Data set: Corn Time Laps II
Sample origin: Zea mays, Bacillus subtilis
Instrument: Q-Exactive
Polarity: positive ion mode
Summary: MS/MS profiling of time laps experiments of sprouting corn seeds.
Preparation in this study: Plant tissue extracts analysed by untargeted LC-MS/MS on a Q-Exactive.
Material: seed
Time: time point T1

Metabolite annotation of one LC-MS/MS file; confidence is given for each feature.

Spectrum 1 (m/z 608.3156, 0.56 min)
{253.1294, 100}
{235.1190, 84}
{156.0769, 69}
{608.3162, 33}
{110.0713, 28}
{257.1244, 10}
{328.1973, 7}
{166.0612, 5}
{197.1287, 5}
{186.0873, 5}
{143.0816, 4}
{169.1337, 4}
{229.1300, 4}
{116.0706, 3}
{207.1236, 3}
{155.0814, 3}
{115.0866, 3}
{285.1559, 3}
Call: C26H42N9O8+; most likely C26H41N9O8 as [M+H]+. No structure assigned. Likely class: Polypeptides.
Assigned peaks: 110.0713 = C5H8N3+ | 143.0816 = C6H11N2O2+ | 156.0769 = C6H10N3O2+ | 166.0612 = C7H8N3O2+ | 186.0873 = C7H12N3O3+ | 197.1287 = C10H17N2O2+ | 608.3162 = precursor

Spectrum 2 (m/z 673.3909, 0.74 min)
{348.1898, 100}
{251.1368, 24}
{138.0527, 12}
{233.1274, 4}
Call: The ion is C32H54N6NaO8+. Likely class: Polypeptides.
Assigned peaks: 138.0527 = C5H9NNaO2+

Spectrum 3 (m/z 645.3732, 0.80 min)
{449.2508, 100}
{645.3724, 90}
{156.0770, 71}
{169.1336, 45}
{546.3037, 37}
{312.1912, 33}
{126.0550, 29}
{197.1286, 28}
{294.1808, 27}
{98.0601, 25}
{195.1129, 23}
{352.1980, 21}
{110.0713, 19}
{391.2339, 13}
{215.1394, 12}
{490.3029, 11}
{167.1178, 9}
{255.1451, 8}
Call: C31H49N8O7+; most likely C31H48N8O7 as [M+H]+. No structure assigned.
Assigned peaks: 98.0601 = C5H8NO+ | 110.0713 = C5H8N3+ | 126.0550 = C6H8NO2+ | 156.0770 = C6H10N3O2+ | 167.1178 = C9H15N2O+ | 169.1336 = C9H17N2O+ | 195.1129 = C10H15N2O2+ | 197.1286 = C10H17N2O2+ | 215.1394 = C10H19N2O3+ | 294.1808 = C15H24N3O3+ | 352.1980 = C16H26N5O4+ | 490.3029 = C25H40N5O5+ | 546.3037 = C26H40N7O6+ | 645.3724 = precursor
Chance of each structure for C31H48N8O7 [M+H]+: CC(C)C(N)C(=O)N1CCCC1C(=O)N1CCCC1C(=O)N1CCCC1C(=O)NC(C(=O)NC(Cc1cnc[nH]1)C(=O)O)C(C)C (in silico) 16% | none of these 84%

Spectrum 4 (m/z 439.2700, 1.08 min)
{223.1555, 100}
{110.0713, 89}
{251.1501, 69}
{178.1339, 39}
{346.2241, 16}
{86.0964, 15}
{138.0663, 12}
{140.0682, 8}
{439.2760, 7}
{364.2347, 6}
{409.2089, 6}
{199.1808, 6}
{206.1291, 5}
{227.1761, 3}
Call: C20H35N6O5+; most likely C20H34N6O5 as [M+H]+. No structure assigned. Likely class: Polypeptides.
Assigned peaks: 86.0964 = C5H12N+ | 110.0713 = C5H8N3+ | 138.0663 = C6H8N3O+ | 178.1339 = C10H16N3+ | 199.1808 = C11H23N2O+ | 206.1291 = C11H16N3O+ | 251.1501 = C12H19N4O2+ | 346.2241 = C18H28N5O2+ | 364.2347 = C18H30N5O3+

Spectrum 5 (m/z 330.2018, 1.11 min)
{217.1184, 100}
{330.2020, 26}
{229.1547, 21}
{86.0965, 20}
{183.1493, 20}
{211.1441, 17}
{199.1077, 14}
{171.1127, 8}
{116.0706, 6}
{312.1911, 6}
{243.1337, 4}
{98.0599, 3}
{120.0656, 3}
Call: C15H28N3O5+; most likely C15H27N3O5 as [M+H]+. No structure assigned. Likely class: Carboxylic acids and derivatives.
Assigned peaks: 86.0965 = C5H12N+ | 116.0706 = C5H10NO2+ | 171.1127 = C8H15N2O2+ | 183.1493 = C10H19N2O+ | 199.1077 = C9H15N2O3+ | 211.1441 = C11H19N2O2+ | 217.1184 = C9H17N2O4+ | 229.1547 = C11H21N2O3+ | 312.1911 = C15H26N3O4+ | 330.2020 = precursor
Chance of each structure for C15H27N3O5 [M+H]+: Ile-Pro-Thr, CCC(C)C(N)C(=O)N1CCCC1C(=O)NC(C(=O)O)C(C)O 30% | Leu-Pro-Thr, CC(C)CC(N)C(=O)N1CCCC1C(=O)NC(C(=O)O)C(C)O 17% | none of these 53%

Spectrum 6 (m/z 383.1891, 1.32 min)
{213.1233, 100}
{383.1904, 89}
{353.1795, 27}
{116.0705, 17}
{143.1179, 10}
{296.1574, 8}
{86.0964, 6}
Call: C15H28N4NaO6+; most likely C15H28N4O6 as [M+Na]+. No structure assigned. Another ion of the same compound would help confirm this.
Assigned peaks: 86.0964 = C5H12N+ | 116.0705 = C5H10NO2+ | 143.1179 = C7H15N2O+ | 213.1233 = C10H17N2O3+ | 296.1574 = C12H23N3NaO4+ | 353.1795 = C14H26N4NaO5+ | 383.1904 = precursor

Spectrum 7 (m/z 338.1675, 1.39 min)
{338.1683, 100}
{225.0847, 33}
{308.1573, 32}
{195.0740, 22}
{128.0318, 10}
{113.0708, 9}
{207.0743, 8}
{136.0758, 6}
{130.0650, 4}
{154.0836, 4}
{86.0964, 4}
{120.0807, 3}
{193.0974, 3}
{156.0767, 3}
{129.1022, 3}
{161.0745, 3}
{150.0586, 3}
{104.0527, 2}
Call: C14H25N3NaO5+; most likely C14H25N3O5 as [M+Na]+. No structure assigned.
Assigned peaks: 86.0964 = C5H12N+ | 113.0708 = C5H9N2O+ | 120.0807 = C8H10N+ | 128.0318 = C3H7NNaO3+ | 129.1022 = C6H13N2O+ | 130.0650 = C9H8N+ | 136.0758 = C8H10NO+ | 154.0836 = C6H13NNaO2+ | 156.0767 = C6H10N3O2+ | 193.0974 = C10H13N2O2+ | 195.0740 = C7H12N2NaO3+ | 207.0743 = C8H12N2NaO3+ | 225.0847 = C8H14N2NaO4+ | 308.1573 = C13H23N3NaO4+ | 338.1683 = precursor

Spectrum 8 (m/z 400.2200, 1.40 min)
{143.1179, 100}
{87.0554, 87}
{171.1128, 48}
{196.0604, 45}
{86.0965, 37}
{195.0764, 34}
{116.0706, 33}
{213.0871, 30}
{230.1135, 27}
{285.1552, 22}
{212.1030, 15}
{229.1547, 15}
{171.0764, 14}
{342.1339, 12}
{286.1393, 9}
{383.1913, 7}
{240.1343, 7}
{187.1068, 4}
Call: C17H30N5O6+; most likely C17H29N5O6 as [M+H]+. No structure assigned.
Assigned peaks: 86.0965 = C5H12N+ | 87.0554 = C3H7N2O+ | 116.0706 = C5H10NO2+ | 143.1179 = C7H15N2O+ | 171.0764 = C7H11N2O3+ | 171.1128 = C8H15N2O2+ | 187.1068 = C8H15N2O3+ | 195.0764 = C9H11N2O3+ | 212.1030 = C9H14N3O3+ | 213.0871 = C9H13N2O4+ | 229.1547 = C11H21N2O3+ | 230.1135 = C9H16N3O4+ | 240.1343 = C11H18N3O3+ | 285.1552 = C12H21N4O4+ | 286.1393 = C12H20N3O5+ | 383.1913 = C17H27N4O6+
Chance of each structure for C17H29N5O6 [M+H]+: CC(C)CC(NC(=O)CN)C(=O)NC(CC(N)=O)C(=O)N1CCCC1C(=O)O (in silico) 13% | CCC(C)C(NC(=O)CN)C(=O)NC(CC(N)=O)C(=O)N1CCCC1C(=O)O (in silico) 3% | none of these 84%

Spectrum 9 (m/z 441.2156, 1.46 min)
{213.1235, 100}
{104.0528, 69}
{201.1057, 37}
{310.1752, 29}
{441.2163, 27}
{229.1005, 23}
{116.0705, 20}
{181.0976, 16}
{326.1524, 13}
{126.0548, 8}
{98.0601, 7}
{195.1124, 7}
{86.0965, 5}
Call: C20H33N4O5S+; most likely C20H32N4O5S as [M+H]+. No structure assigned. Likely class: Polypeptides.
Assigned peaks: 86.0965 = C5H12N+ | 98.0601 = C5H8NO+ | 104.0528 = C4H10NS+ | 116.0705 = C5H10NO2+ | 126.0548 = C6H8NO2+ | 181.0976 = C9H13N2O2+ | 195.1124 = C10H15N2O2+ | 201.1057 = C9H17N2OS+ | 213.1235 = C10H17N2O3+ | 310.1752 = C15H24N3O4+ | 326.1524 = C15H24N3O3S+ | 441.2163 = precursor
Chance of each structure for C20H32N4O5S [M+H]+: CSCCC(N)C(=O)N1CCCC1C(=O)N1CCCC1C(=O)N1CCCC1C(=O)O (in silico) 22% | none of these 78%

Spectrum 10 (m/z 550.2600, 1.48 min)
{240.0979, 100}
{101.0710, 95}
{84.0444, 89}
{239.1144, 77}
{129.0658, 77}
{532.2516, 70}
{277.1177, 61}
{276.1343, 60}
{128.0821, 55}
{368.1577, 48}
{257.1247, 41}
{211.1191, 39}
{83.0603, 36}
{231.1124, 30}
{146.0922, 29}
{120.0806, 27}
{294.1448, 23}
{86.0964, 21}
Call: C24H36N7O8+; most likely C24H35N7O8 as [M+H]+. No structure assigned.
Assigned peaks: 83.0603 = C4H7N2+ | 84.0444 = C4H6NO+ | 86.0964 = C5H12N+ | 101.0710 = C4H9N2O+ | 120.0806 = C8H10N+ | 128.0821 = C5H10N3O+ | 129.0658 = C5H9N2O2+ | 146.0922 = C5H12N3O2+ | 211.1191 = C9H15N4O2+ | 231.1124 = C13H15N2O2+ | 239.1144 = C10H15N4O3+ | 276.1343 = C14H18N3O3+ | 368.1577 = C15H22N5O6+ | 532.2516 = C24H34N7O7+
Chance of each structure for C24H35N7O8 [M+H]+: NC(=O)CCC(N)C(=O)NC(CCC(N)=O)C(=O)NC(CCC(N)=O)C(=O)NC(Cc1ccccc1)C(=O)O (in silico) 22% | none of these 78%

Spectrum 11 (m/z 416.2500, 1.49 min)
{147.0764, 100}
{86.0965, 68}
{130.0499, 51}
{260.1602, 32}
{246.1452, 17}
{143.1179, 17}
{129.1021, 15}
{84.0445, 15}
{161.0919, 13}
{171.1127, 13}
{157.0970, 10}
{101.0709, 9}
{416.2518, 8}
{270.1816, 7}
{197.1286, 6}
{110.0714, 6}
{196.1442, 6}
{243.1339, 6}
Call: C18H34N5O6+; most likely C18H33N5O6 as [M+H]+. No structure assigned.
Assigned peaks: 84.0445 = C4H6NO+ | 86.0965 = C5H12N+ | 101.0709 = C4H9N2O+ | 110.0714 = C5H8N3+ | 129.1021 = C6H13N2O+ | 130.0499 = C5H8NO3+ | 143.1179 = C7H15N2O+ | 147.0764 = C5H11N2O3+ | 157.0970 = C7H13N2O2+ | 161.0919 = C6H13N2O3+ | 171.1127 = C8H15N2O2+ | 196.1442 = C10H18N3O+ | 197.1286 = C10H17N2O2+ | 243.1339 = C11H19N2O4+ | 246.1452 = C10H20N3O4+ | 260.1602 = C11H22N3O4+ | 270.1816 = C13H24N3O3+ | 416.2518 = precursor

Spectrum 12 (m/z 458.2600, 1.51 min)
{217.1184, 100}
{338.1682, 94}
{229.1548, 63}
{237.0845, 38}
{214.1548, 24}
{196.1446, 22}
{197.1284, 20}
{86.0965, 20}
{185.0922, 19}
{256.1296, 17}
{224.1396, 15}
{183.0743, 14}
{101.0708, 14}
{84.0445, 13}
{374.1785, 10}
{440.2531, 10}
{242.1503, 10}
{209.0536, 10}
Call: C20H36N5O7+; most likely C20H35N5O7 as [M+H]+. No structure assigned.
Assigned peaks: 84.0445 = C4H6NO+ | 86.0965 = C5H12N+ | 101.0708 = C4H9N2O+ | 185.0922 = C8H13N2O3+ | 196.1446 = C10H18N3O+ | 197.1284 = C10H17N2O2+ | 214.1548 = C10H20N3O2+ | 217.1184 = C9H17N2O4+ | 224.1396 = C11H18N3O2+ | 229.1548 = C11H21N2O3+ | 242.1503 = C11H20N3O3+ | 256.1296 = C11H18N3O4+ | 338.1682 = C11H24N5O7+ | 374.1785 = C15H26N4O7+• | 440.2531 = C20H34N5O6+

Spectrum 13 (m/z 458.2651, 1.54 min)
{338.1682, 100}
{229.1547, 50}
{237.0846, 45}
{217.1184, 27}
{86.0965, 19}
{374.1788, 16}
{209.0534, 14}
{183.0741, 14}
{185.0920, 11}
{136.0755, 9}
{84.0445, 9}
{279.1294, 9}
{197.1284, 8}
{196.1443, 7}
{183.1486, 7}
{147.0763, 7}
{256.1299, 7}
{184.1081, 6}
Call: C20H36N5O7+; most likely C20H35N5O7 as [M+H]+. No structure assigned.
Assigned peaks: 84.0445 = C4H6NO+ | 86.0965 = C5H12N+ | 136.0755 = C8H10NO+ | 147.0763 = C5H11N2O3+ | 183.1486 = C10H19N2O+ | 184.1081 = C8H14N3O2+ | 185.0920 = C8H13N2O3+ | 196.1443 = C10H18N3O+ | 197.1284 = C10H17N2O2+ | 217.1184 = C9H17N2O4+ | 229.1547 = C11H21N2O3+ | 256.1299 = C11H18N3O4+ | 279.1294 = C9H19N4O6+ | 338.1682 = C11H24N5O7+ | 374.1788 = C15H26N4O7+•

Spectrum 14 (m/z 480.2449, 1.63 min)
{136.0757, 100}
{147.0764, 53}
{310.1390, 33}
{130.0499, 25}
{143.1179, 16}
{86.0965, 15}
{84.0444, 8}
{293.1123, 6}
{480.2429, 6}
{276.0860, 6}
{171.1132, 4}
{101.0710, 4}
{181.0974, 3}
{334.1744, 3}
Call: C22H34N5O7+; most likely C22H33N5O7 as [M+H]+. No structure assigned.
Assigned peaks: 84.0444 = C4H6NO+ | 86.0965 = C5H12N+ | 130.0499 = C5H8NO3+ | 136.0757 = C8H10NO+ | 143.1179 = C7H15N2O+ | 147.0764 = C5H11N2O3+ | 276.0860 = C14H14NO5+ | 293.1123 = C14H17N2O5+ | 310.1390 = C14H20N3O5+ | 480.2429 = precursor

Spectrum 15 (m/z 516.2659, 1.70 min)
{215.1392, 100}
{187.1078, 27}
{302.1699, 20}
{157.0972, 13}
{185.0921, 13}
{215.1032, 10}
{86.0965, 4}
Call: C22H38N5O9+; most likely C22H37N5O9 as [M+H]+. No structure assigned. Likely class: Polypeptides.
Assigned peaks: 157.0972 = C7H13N2O2+ | 185.0921 = C8H13N2O3+ | 187.1078 = C8H15N2O3+ | 215.1032 = C9H15N2O4+ | 215.1392 = C10H19N2O3+ | 302.1699 = C13H24N3O5+
Chance of each structure for C22H37N5O9 [M+H]+: CC(C)C(NC(=O)C1CCCN1C(=O)C(CO)NC(=O)C(NC(=O)C(N)CC(=O)O)C(C)C)C(=O)O (in silico) 12% | none of these 88%

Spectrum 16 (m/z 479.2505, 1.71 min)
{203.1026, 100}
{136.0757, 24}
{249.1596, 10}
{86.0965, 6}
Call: The ion is C23H35N4O7+.
Assigned peaks: 86.0965 = C5H12N+ | 136.0757 = C8H10NO+ | 203.1026 = C8H15N2O4+ | 249.1596 = C14H21N2O2+

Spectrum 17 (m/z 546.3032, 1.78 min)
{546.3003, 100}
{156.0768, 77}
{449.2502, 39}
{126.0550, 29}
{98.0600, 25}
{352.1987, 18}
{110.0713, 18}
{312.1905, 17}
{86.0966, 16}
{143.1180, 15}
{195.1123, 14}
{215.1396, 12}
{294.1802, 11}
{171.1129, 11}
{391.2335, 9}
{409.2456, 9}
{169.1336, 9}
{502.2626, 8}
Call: C26H40N7O6+; most likely C26H39N7O6 as [M+H]+. No structure assigned.
Assigned peaks: 86.0966 = C5H12N+ | 98.0600 = C5H8NO+ | 110.0713 = C5H8N3+ | 126.0550 = C6H8NO2+ | 143.1180 = C7H15N2O+ | 156.0768 = C6H10N3O2+ | 169.1336 = C9H17N2O+ | 171.1129 = C8H15N2O2+ | 195.1123 = C10H15N2O2+ | 215.1396 = C10H19N2O3+ | 294.1802 = C15H24N3O3+ | 352.1987 = C16H26N5O4+ | 391.2335 = C20H31N4O4+ | 409.2456 = C20H33N4O5+ | 449.2502 = C21H33N6O5+ | 502.2626 = C25H36N5O6+ | 546.3003 = precursor
Chance of each structure for C26H39N7O6 [M+H]+: CC(C)C(NC(=O)C1CCCN1C(=O)C1CCCN1C(=O)C1CCCN1)C(=O)NC(Cc1cnc[nH]1)C(=O)O (in silico) 22% | none of these 78%

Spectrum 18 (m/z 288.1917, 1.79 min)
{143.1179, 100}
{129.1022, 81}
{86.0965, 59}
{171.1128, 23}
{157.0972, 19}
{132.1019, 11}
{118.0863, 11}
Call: C13H26N3O4+; most likely C13H25N3O4 as [M+H]+. No structure assigned.
Assigned peaks: 86.0965 = C5H12N+ | 118.0863 = C5H12NO2+ | 129.1022 = C6H13N2O+ | 132.1019 = C6H14NO2+ | 143.1179 = C7H15N2O+ | 157.0972 = C7H13N2O2+ | 171.1128 = C8H15N2O2+
Chance of each structure for C13H25N3O4 [M+H]+: Gly-Ile-Val, CCC(C)C(NC(=O)CN)C(=O)NC(C(=O)O)C(C)C 23% | Gly-Leu-Val, CC(C)CC(NC(=O)CN)C(=O)NC(C(=O)O)C(C)C 7% | none of these 70%

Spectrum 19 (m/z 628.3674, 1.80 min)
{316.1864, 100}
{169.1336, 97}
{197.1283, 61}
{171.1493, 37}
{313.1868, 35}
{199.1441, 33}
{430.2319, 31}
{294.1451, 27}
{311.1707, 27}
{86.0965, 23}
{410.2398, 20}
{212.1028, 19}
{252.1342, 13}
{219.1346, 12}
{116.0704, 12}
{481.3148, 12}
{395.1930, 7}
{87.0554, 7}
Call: C28H50N7O9+; most likely C28H49N7O9 as [M+H]+. No structure assigned. Likely class: Polypeptides.
Assigned peaks: 86.0965 = C5H12N+ | 87.0554 = C3H7N2O+ | 116.0704 = C5H10NO2+ | 169.1336 = C9H17N2O+ | 171.1493 = C9H19N2O+ | 197.1283 = C10H17N2O2+ | 199.1441 = C10H19N2O2+ | 212.1028 = C9H14N3O3+ | 252.1342 = C12H18N3O3+ | 395.1930 = C18H27N4O6+ | 430.2319 = C18H32N5O7+

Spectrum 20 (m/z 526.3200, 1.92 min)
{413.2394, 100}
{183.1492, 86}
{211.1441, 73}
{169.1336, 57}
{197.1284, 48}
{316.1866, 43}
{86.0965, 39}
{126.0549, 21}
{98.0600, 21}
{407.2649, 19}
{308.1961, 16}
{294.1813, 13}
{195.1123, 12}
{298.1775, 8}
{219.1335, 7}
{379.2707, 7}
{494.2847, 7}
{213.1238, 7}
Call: C25H44N5O7+; most likely C25H43N5O7 as [M+H]+. No structure assigned. Likely class: Polypeptides.
Assigned peaks: 86.0965 = C5H12N+ | 98.0600 = C5H8NO+ | 126.0549 = C6H8NO2+ | 169.1336 = C9H17N2O+ | 183.1492 = C10H19N2O+ | 195.1123 = C10H15N2O2+ | 197.1284 = C10H17N2O2+ | 211.1441 = C11H19N2O2+ | 213.1238 = C10H17N2O3+ | 219.1335 = C9H19N2O4+ | 294.1813 = C15H24N3O3+ | 308.1961 = C16H26N3O3+ | 316.1866 = C14H26N3O5+ | 407.2649 = C21H35N4O4+ | 413.2394 = C19H33N4O6+

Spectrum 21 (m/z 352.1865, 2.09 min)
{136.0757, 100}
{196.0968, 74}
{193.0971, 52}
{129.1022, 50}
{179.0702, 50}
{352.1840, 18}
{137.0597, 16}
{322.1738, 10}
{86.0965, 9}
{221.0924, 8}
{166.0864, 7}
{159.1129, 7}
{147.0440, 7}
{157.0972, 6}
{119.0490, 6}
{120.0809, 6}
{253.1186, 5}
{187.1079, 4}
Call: C17H26N3O5+; most likely C17H25N3O5 as [M+H]+. No structure assigned.
Assigned peaks: 86.0965 = C5H12N+ | 119.0490 = C8H7O+ | 120.0809 = C8H10N+ | 129.1022 = C6H13N2O+ | 136.0757 = C8H10NO+ | 137.0597 = C8H9O2+ | 147.0440 = C9H7O2+ | 157.0972 = C7H13N2O2+ | 159.1129 = C7H15N2O2+ | 166.0864 = C9H12NO2+ | 179.0702 = C10H11O3+ | 187.1079 = C8H15N2O3+ | 193.0971 = C10H13N2O2+ | 196.0968 = C10H14NO3+ | 221.0924 = C11H13N2O3+ | 253.1186 = C12H17N2O4+ | 352.1840 = precursor

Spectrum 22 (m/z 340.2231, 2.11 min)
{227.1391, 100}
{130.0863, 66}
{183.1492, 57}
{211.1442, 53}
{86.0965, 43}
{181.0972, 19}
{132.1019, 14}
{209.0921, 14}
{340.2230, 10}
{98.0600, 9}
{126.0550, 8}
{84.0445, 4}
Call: C17H30N3O4+; most likely C17H29N3O4 as [M+H]+. No structure assigned.
Assigned peaks: 84.0445 = C4H6NO+ | 86.0965 = C5H12N+ | 98.0600 = C5H8NO+ | 126.0550 = C6H8NO2+ | 130.0863 = C6H12NO2+ | 132.1019 = C6H14NO2+ | 181.0972 = C9H13N2O2+ | 183.1492 = C10H19N2O+ | 209.0921 = C10H13N2O3+ | 211.1442 = C11H19N2O2+ | 227.1391 = C11H19N2O3+ | 340.2230 = precursor
Chance of each structure for C17H29N3O4 [M+H]+: COC(=O)C1CCCN1C(=O)C1CCCN1C(=O)C(N)CC(C)C (in silico) 11% | none of these 89%

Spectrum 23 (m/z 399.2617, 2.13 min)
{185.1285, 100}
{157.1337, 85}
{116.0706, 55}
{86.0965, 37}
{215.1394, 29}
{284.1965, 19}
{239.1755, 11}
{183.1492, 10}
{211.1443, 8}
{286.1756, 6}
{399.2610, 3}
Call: C19H35N4O5+; most likely C19H34N4O5 as [M+H]+. No structure assigned.
Assigned peaks: 86.0965 = C5H12N+ | 116.0706 = C5H10NO2+ | 157.1337 = C8H17N2O+ | 183.1492 = C10H19N2O+ | 185.1285 = C9H17N2O2+ | 211.1443 = C11H19N2O2+ | 215.1394 = C10H19N2O3+ | 239.1755 = C13H23N2O2+ | 284.1965 = C14H26N3O3+ | 286.1756 = C13H24N3O4+ | 399.2610 = precursor
Chance of each structure for C19H34N4O5 [M+H]+: CCC(C)C(N)C(=O)NC(C)C(=O)NC(C(=O)N1CCCC1C(=O)O)C(C)C 5% | CC(C)CC(NC(=O)C(C)N)C(=O)NC(C(=O)N1CCCC1C(=O)O)C(C)C (in silico) 3% | CCC(C)C(NC(=O)C(C)N)C(=O)NC(C(=O)N1CCCC1C(=O)O)C(C)C (in silico) 3% | none of these 89%

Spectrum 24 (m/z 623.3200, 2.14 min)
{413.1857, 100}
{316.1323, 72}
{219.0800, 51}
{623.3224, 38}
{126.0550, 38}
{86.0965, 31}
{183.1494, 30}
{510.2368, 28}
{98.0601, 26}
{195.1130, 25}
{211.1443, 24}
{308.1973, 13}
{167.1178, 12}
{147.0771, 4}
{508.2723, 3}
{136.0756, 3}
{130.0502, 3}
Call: No confident match or formula.

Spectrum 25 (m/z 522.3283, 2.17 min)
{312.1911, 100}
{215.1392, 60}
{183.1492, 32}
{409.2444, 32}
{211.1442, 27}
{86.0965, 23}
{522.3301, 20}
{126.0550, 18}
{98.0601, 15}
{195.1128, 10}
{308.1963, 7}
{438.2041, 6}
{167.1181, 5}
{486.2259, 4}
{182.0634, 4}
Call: C26H44N5O6+; most likely C26H43N5O6 as [M+H]+. No structure assigned.
Assigned peaks: 86.0965 = C5H12N+ | 98.0601 = C5H8NO+ | 126.0550 = C6H8NO2+ | 167.1181 = C9H15N2O+ | 183.1492 = C10H19N2O+ | 195.1128 = C10H15N2O2+ | 211.1442 = C11H19N2O2+ | 215.1392 = C10H19N2O3+ | 308.1963 = C16H26N3O3+ | 312.1911 = C15H26N3O4+ | 409.2444 = C20H33N4O5+ | 522.3301 = precursor
Chance of each structure for C26H43N5O6 [M+H]+: CCC(C)C(N)C(=O)N1CCCC1C(=O)N1CCCC1C(=O)N1CCCC1C(=O)NC(C(=O)O)C(C)C (in silico) 8% | CC(C)CC(N)C(=O)N1CCCC1C(=O)N1CCCC1C(=O)N1CCCC1C(=O)NC(C(=O)O)C(C)C (in silico) 8% | none of these 84%

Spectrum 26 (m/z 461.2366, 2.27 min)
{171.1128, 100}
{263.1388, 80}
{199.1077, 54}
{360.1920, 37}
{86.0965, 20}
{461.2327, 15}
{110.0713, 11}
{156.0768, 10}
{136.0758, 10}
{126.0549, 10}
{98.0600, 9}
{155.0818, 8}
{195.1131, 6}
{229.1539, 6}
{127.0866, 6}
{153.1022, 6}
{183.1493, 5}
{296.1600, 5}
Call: C23H33N4O6+; most likely C23H32N4O6 as [M+H]+. No structure assigned. Likely class: Polypeptides.
Assigned peaks: 86.0965 = C5H12N+ | 98.0600 = C5H8NO+ | 110.0713 = C5H8N3+ | 126.0549 = C6H8NO2+ | 127.0866 = C6H11N2O+ | 136.0758 = C8H10NO+ | 153.1022 = C8H13N2O+ | 155.0818 = C7H11N2O2+ | 156.0768 = C6H10N3O2+ | 171.1128 = C8H15N2O2+ | 183.1493 = C10H19N2O+ | 195.1131 = C10H15N2O2+ | 199.1077 = C9H15N2O3+ | 229.1539 = C11H21N2O3+ | 263.1388 = C14H19N2O3+ | 296.1600 = C14H22N3O4+ | 360.1920 = C19H26N3O4+
Chance of each structure for C23H32N4O6 [M+H]+: CC(O)C(N)C(=O)N1CCCC1C(=O)N1CCCC1C(=O)NC(Cc1ccccc1)C(=O)O (in silico) 16% | none of these 84%

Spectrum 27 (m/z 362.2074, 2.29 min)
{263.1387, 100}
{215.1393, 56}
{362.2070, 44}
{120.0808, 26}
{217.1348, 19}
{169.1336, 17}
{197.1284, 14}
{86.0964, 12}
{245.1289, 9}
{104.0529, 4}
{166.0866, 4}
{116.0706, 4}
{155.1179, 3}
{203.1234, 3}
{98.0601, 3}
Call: C19H28N3O4+; most likely C19H27N3O4 as [M+H]+. No structure assigned.
Assigned peaks: 86.0964 = C5H12N+ | 120.0808 = C8H10N+ | 166.0866 = C9H12NO2+ | 169.1336 = C9H17N2O+ | 197.1284 = C10H17N2O2+ | 215.1393 = C10H19N2O3+ | 217.1348 = C13H17N2O+ | 245.1289 = C14H17N2O2+ | 263.1387 = C14H19N2O3+ | 362.2070 = precursor
Chance of each structure for C19H27N3O4 [M+H]+: Val-Pro-Phe, CC(C)C(N)C(=O)N1CCCC1C(=O)NC(Cc1ccccc1)C(=O)O 49% | Val-Phe-Pro, CC(C)C(N)C(=O)NC(Cc1ccccc1)C(=O)N1CCCC1C(=O)O 4% | Phe-Pro-Val, CC(C)C(NC(=O)C1CCCN1C(=O)C(N)Cc1ccccc1)C(=O)O 4% | none of these 43%

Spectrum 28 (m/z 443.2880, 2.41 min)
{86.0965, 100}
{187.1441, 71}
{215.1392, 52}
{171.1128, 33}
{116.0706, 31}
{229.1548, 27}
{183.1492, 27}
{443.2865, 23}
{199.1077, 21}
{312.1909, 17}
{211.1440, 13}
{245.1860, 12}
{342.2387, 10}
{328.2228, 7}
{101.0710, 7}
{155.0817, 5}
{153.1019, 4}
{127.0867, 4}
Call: C21H39N4O6+; most likely C21H38N4O6 as [M+H]+. No structure assigned.
Assigned peaks: 86.0965 = C5H12N+ | 101.0710 = C4H9N2O+ | 116.0706 = C5H10NO2+ | 153.1019 = C8H13N2O+ | 155.0817 = C7H11N2O2+ | 171.1128 = C8H15N2O2+ | 183.1492 = C10H19N2O+ | 187.1441 = C9H19N2O2+ | 199.1077 = C9H15N2O3+ | 211.1440 = C11H19N2O2+ | 215.1392 = C10H19N2O3+ | 229.1548 = C11H21N2O3+ | 245.1860 = C12H25N2O3+ | 312.1909 = C15H26N3O4+ | 328.2228 = C16H30N3O4+ | 342.2387 = C17H32N3O4+ | 443.2865 = precursor

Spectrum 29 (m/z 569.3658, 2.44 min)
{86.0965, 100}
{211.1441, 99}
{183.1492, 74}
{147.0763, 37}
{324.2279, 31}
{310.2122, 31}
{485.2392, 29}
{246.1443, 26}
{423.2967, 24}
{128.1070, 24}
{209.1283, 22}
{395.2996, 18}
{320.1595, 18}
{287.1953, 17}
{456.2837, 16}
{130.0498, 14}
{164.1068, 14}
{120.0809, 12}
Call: C27H49N6O7+; most likely C27H48N6O7 as [M+H]+. No structure assigned.
Assigned peaks: 86.0965 = C5H12N+ | 120.0809 = C8H10N+ | 128.1070 = C7H14NO+ | 130.0498 = C5H8NO3+ | 147.0763 = C5H11N2O3+ | 164.1068 = C10H14NO+ | 183.1492 = C10H19N2O+ | 209.1283 = C11H17N2O2+ | 211.1441 = C11H19N2O2+ | 246.1443 = C10H20N3O4+ | 310.2122 = C16H28N3O3+ | 320.1595 = C16H22N3O4+ | 324.2279 = C17H30N3O3+ | 423.2967 = C22H39N4O4+
